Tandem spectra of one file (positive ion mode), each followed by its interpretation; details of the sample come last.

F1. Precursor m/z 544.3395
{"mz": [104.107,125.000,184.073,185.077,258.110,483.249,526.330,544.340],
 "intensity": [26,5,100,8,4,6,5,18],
 "label": ["C5H14NO+","C2H6O4P+","C5H15NO4P+","","C8H21NO6P+","","C28H49NO6P+","C28H51NO7P+ (precursor)"]}
-> Fragments are those of a lysophosphatidylcholine. Mass fits LPC 20:4, C28H50NO7P, as [M+H]+. Eluted at 6.8 min.

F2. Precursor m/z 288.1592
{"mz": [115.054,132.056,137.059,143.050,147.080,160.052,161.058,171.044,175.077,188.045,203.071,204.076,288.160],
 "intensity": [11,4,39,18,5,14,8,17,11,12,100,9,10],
 "label": ["C9H7+","","C8H9O2+","C10H7O+","C10H11O+","C10H8O2+•","","C11H7O2+","","","C12H11O3+","","C17H22NO3+ (precursor)"]}
-> The ion is C17H22NO3+. Class: Phenols. Eluted at 5.5 min.

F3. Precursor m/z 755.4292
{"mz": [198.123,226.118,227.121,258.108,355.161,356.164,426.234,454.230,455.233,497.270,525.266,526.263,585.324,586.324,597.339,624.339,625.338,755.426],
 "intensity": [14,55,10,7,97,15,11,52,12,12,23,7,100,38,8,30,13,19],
 "label": ["C9H16N3O2+","C10H16N3O3+","","C10H16N3O5+","","","","C20H32N5O7+","","","C23H37N6O8+","","C26H45N6O9+","C29H48NO11+","","","","C34H59N8O11+ (precursor)"]}
-> Ion C34H59N8O11+, likely [M+H]+ of C34H58N8O11; structure open. Eluted at 4.0 min.

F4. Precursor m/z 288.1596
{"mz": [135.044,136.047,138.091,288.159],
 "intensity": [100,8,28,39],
 "label": ["C8H7O2+ methylenedioxybenzyl or methoxybenzoyl","","C8H12NO+","C17H22NO3+ (precursor)"]}
-> [M+H]+, C17H21NO3, O=C(C=CCCc1ccc2c(c1)OCO2)N1CCCCC1, Piperanine [level 2]. (Benzodioxoles). Eluted at 5.9 min.

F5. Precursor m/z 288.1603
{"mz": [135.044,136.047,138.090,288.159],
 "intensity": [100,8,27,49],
 "label": ["C8H7O2+ methylenedioxybenzyl or methoxybenzoyl","","","C17H22NO3+ (precursor)"]}
-> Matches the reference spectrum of Piperanine. Formula C17H21NO3, ion [M+H]+, structure O=C(C=CCCc1ccc2c(c1)OCO2)N1CCCCC1. Compound class: Organoheterocyclic compounds > Benzodioxoles. Eluted at 5.9 min.

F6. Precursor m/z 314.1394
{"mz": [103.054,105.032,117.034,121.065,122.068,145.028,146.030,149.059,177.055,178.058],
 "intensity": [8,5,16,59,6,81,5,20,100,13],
 "label": ["C8H7+","","C8H5O+","C8H9O+","","C9H5O2+","","C9H9O2+","C10H9O3+ feruloyl acylium",""]}
-> Level 2: feruloyltyramine | C18H19NO4 | [M+H]+ | COc1cc(C=CC(=O)NCCc2ccc(O)cc2)ccc1O. Belongs to Benzenoids / Phenols. Eluted at 4.2 min.

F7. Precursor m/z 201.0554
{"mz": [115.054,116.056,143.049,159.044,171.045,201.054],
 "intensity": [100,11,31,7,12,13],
 "label": ["C9H7+","","C10H7O+","C10H7O2+","","C12H9O3+ (precursor)"]}
-> The ion is C12H9O3+. Class: Benzodioxoles. Eluted at 6.1 min.
Ranked candidates: Piperic Acid, O=C(O)C=CC=Cc1ccc2c(c1)OCO2 as [M+H-H2O]+, p=0.30; 4-(1,3-benzodioxol-5-ylmethylidene)cyclobut-2-en-1-one, O=C1C=CC1=Cc1ccc2c(c1)OCO2 as [M+H]+, p=0.03; other, p=0.67

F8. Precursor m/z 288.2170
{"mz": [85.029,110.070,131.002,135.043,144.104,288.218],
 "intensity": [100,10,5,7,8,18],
 "label": ["C4H5O2+","","","C8H7O2+","","C15H30NO4+ (precursor)"]}
-> The ion is C15H30NO4+. Class: Fatty Acyls. Eluted at 4.7 min.

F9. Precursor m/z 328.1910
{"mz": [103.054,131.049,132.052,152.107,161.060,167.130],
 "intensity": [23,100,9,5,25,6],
 "label": ["C8H7+","C9H7O+","","C9H14NO+","C10H9O2+",""]}
-> The ion is C20H26NO3+. Class: Benzodioxoles. Eluted at 6.8 min.

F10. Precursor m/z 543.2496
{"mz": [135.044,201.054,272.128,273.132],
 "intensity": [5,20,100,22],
 "label": ["C8H7O2+","C12H9O3+","C16H18NO3+",""]}
-> The ion is C32H35N2O6+. Class: Benzodioxoles. Eluted at 5.6 min.

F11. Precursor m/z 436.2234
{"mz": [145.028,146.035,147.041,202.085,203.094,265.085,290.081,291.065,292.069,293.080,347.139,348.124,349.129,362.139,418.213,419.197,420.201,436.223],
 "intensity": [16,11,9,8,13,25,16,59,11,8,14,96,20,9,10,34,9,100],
 "label": ["C9H5O2+","C7H4N3O+","","C12H12NO2+","C12H13NO2+•","C17H13O3+","C18H12NO3+","C18H11O4+","","","C21H19N2O3+","C21H18NO4+","","C22H20NO4+","C25H28N3O3+","C25H27N2O4+","","C25H30N3O4+ (precursor)"]}
-> Ion C25H30N3O4+, likely [M+H]+ of C25H29N3O4; structure open. Eluted at 3.7 min.
Ranked candidates for C25H29N3O4 [M+H]+: Cadabicine, O=C1C=Cc2ccc(O)c(c2)Oc2ccc(cc2)C=CC(=O)NCCCNCCCCN1, p=0.28; O=C1C=Cc2ccc(cc2)Oc2cc(ccc2O)C=CC(=O)NCCCNCCCCN1 (in silico), p=0.08; other, p=0.64

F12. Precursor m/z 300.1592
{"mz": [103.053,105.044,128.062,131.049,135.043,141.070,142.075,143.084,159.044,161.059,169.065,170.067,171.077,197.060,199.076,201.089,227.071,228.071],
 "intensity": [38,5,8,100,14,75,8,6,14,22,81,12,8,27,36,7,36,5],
 "label": ["C8H7+","","","C9H7O+","C8H7O2+","C11H9+","","","C10H7O2+","C10H9O2+","C12H9O+","","","C13H9O2+","C13H11O2+","","C14H11O3+",""]}
-> The ion is C18H22NO3+. Class: Benzodioxoles. Eluted at 6.3 min.

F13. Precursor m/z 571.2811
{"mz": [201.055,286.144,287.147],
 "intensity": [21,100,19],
 "label": ["C12H9O3+","C17H20NO3+",""]}
-> The ion is C34H39N2O6+. Class: Benzodioxoles. Eluted at 6.0 min.

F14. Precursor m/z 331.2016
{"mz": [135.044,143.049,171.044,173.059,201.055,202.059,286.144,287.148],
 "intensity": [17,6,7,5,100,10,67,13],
 "label": ["C8H7O2+","C10H7O+","C11H7O2+","","C12H9O3+","","C17H20NO3+",""]}
-> Ion C19H27N2O3+, likely [M+H]+ of C19H26N2O3; structure open. Class: Benzodioxoles. Eluted at 6.1 min.

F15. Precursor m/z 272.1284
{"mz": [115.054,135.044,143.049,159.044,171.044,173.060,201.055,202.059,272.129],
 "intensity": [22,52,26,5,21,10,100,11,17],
 "label": ["C9H7+","C8H7O2+","C10H7O+","C10H7O2+","C11H7O2+","C11H9O2+","C12H9O3+","","C16H18NO3+ (precursor)"]}
-> [M+H]+ of Piperyline (C16H17NO3); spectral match. O=C(C=CC=Cc1ccc2c(c1)OCO2)N1CCCC1. Class: Organoheterocyclic compounds > Benzodioxoles. Eluted at 5.5 min.

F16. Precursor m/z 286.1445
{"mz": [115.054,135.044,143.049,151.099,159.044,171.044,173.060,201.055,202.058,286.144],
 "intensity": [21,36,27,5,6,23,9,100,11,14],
 "label": ["C9H7+","C8H7O2+","C10H7O+","","C10H7O2+","C11H7O2+","C11H9O2+","C12H9O3+","","C17H20NO3+ (precursor)"]}
-> Putatively Piperine (C17H19NO3, [M+H]+): O=C(C=CC=Cc1ccc2c(c1)OCO2)N1CCCCC1. (Alkaloids and derivatives) May be an in-source fragment of F14. Eluted at 6.0 min.

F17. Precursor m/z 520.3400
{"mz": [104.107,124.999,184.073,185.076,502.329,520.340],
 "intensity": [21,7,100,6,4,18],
 "label": ["C5H14NO+","C2H6O4P+","C5H15NO4P+","","C26H49NO6P+","C26H51NO7P+ (precursor)"]}
-> Lipid: LPC 18:2 (C26H50NO7P, [M+H]+). Eluted at 6.8 min.

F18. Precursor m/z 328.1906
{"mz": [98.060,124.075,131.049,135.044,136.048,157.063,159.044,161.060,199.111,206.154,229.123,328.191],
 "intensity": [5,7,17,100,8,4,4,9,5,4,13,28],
 "label": ["C5H8NO+","C7H10NO+","C9H7O+","C8H7O2+","","","C10H7O2+","C10H9O2+","C14H15O+","C13H20NO+","C15H17O2+","C20H26NO3+ (precursor)"]}
-> The ion is C20H26NO3+. Class: Benzodioxoles. Eluted at 6.8 min.

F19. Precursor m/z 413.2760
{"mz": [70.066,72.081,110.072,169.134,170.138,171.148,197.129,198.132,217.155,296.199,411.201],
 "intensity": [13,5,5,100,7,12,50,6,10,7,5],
 "label": ["C4H8N+","C4H10N+","C5H8N3+","C9H17N2O+","","","C10H17N2O2+","","C10H21N2O3+","",""]}
-> Ion C20H37N4O5+, likely [M+H]+ of C20H36N4O5; structure open. Class: Polypeptides. Eluted at 3.3 min.
Ranked candidates for C20H36N4O5 [M+H]+: CC(C)C(NC(=O)C(NC(=O)C(NC(=O)C1CCCN1)C(C)C)C(C)C)C(=O)O (in silico), p=0.19; other, p=0.81

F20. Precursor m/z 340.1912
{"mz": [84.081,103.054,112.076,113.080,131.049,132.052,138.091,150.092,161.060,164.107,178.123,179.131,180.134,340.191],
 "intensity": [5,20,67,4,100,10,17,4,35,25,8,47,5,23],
 "label": ["C5H10N+","C8H7+","C6H10NO+","","C9H7O+","","C8H12NO+","C9H12NO+","C10H9O2+","C10H14NO+","C11H16NO+","C11H17NO+•","","C21H26NO3+ (precursor)"]}
-> The ion is C21H26NO3+. Class: Benzodioxoles. Eluted at 7.0 min.

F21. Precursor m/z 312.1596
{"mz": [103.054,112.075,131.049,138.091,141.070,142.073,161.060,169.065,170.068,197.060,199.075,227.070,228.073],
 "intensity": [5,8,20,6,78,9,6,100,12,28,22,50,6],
 "label": ["C8H7+","C6H10NO+","C9H7O+","C8H12NO+","C11H9+","","C10H9O2+","C12H9O+","","C13H9O2+","C13H11O2+","C14H11O3+",""]}
-> The ion is C19H22NO3+. Class: Benzodioxoles. Eluted at 6.5 min.

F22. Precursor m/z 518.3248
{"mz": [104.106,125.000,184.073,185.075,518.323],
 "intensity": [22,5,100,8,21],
 "label": ["","C2H6O4P+","C5H15NO4P+","","C26H49NO7P+ (precursor)"]}
-> Lipid: LPC 18:3 (C26H48NO7P, [M+H]+). Double-bond position and branching are not determined. Eluted at 6.5 min.

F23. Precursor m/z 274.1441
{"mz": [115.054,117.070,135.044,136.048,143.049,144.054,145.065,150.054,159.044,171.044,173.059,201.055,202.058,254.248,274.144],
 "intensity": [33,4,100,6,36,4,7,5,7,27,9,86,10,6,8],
 "label": ["C9H7+","C9H9+","C8H7O2+","","C10H7O+","","C10H9O+","C8H8NO2+","C10H7O2+","C11H7O2+","C11H9O2+","C12H9O3+","","","C16H20NO3+ (precursor)"]}
-> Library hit: Piperlonguminine; C16H19NO3; [M+H]+; CC(C)CNC(=O)C=CC=Cc1ccc2c(c1)OCO2. Compound class: Organoheterocyclic compounds > Benzodioxoles. Eluted at 5.9 min.

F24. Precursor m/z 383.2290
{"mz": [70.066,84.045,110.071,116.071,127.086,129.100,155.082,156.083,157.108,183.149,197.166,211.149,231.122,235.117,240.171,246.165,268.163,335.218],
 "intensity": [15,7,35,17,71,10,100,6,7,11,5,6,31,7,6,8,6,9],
 "label": ["C4H8N+","C4H6NO+","C5H8N3+","C5H10NO2+","C6H11N2O+","","C7H11N2O2+","","C6H13N4O+","C10H19N2O+","","C16H19+","C11H19O5+","","C12H22N3O2+","","",""]}
-> Ion C18H31N4O5+, likely [M+H]+ of C18H30N4O5; structure open. Class: Polypeptides. Eluted at 3.2 min.
Ranked candidates for C18H30N4O5 [M+H]+: CCC(C)C(NC(=O)C1CCCN1C(=O)CN)C(=O)N1CCCC1C(=O)O, p=0.18; CC(C)CC(NC(=O)C1CCCN1C(=O)CN)C(=O)N1CCCC1C(=O)O (in silico), p=0.08; other, p=0.74

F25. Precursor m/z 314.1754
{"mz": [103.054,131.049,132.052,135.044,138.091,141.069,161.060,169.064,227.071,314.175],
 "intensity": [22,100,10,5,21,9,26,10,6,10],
 "label": ["C8H7+","C9H7O+","","C8H7O2+","C8H12NO+","C11H9+","C10H9O2+","C12H9O+","C14H11O3+","C19H24NO3+ (precursor)"]}
-> The ion is C19H24NO3+. Class: Benzodioxoles. Eluted at 6.5 min.

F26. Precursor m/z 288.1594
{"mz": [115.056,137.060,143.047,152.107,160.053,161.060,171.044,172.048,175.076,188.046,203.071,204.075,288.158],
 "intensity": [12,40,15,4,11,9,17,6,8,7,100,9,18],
 "label": ["","C8H9O2+","","C9H14NO+","C10H8O2+•","C10H9O2+","C11H7O2+","","C11H11O2+","","C12H11O3+","","C17H22NO3+ (precursor)"]}
-> The ion is C17H22NO3+. Class: Phenols. Eluted at 5.3 min.

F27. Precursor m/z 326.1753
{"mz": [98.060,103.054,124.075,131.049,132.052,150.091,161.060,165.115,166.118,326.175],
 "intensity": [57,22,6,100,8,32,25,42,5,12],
 "label": ["C5H8NO+","C8H7+","C7H10NO+","C9H7O+","","C9H12NO+","C10H9O2+","C10H15NO+•","","C20H24NO3+ (precursor)"]}
-> The ion is C20H24NO3+. Class: Benzodioxoles. Eluted at 6.6 min.

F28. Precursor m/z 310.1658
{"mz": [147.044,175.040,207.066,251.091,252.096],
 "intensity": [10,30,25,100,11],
 "label": ["C9H7O2+ coumaroyl acylium","","","C13H15O5+",""]}
-> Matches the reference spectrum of Sinapine. Formula C16H24NO5, ion [M]+, structure COc1cc(C=CC(=O)OCC[N+](C)(C)C)cc(OC)c1O. Belongs to Phenylpropanoids and polyketides / Cinnamic acids and derivatives. Eluted at 3.4 min.

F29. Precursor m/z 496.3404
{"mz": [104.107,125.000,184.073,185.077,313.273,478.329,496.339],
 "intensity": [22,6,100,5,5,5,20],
 "label": ["C5H14NO+","C2H6O4P+","C5H15NO4P+","","C19H37O3+","C24H49NO6P+","C24H51NO7P+ (precursor)"]}
-> [M+H]+ of LPC 16:0, C24H50NO7P (rule-based lipid annotation). Eluted at 7.0 min.

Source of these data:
Source given for the study: food metagenome
MS platform: maXis
Method: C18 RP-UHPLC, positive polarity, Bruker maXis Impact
Extract: ethanol
Material: uncured jalapenocheddar beef and pork bratwurst uncooked
Study: GFOP - Food - Plate5 meat
MassIVE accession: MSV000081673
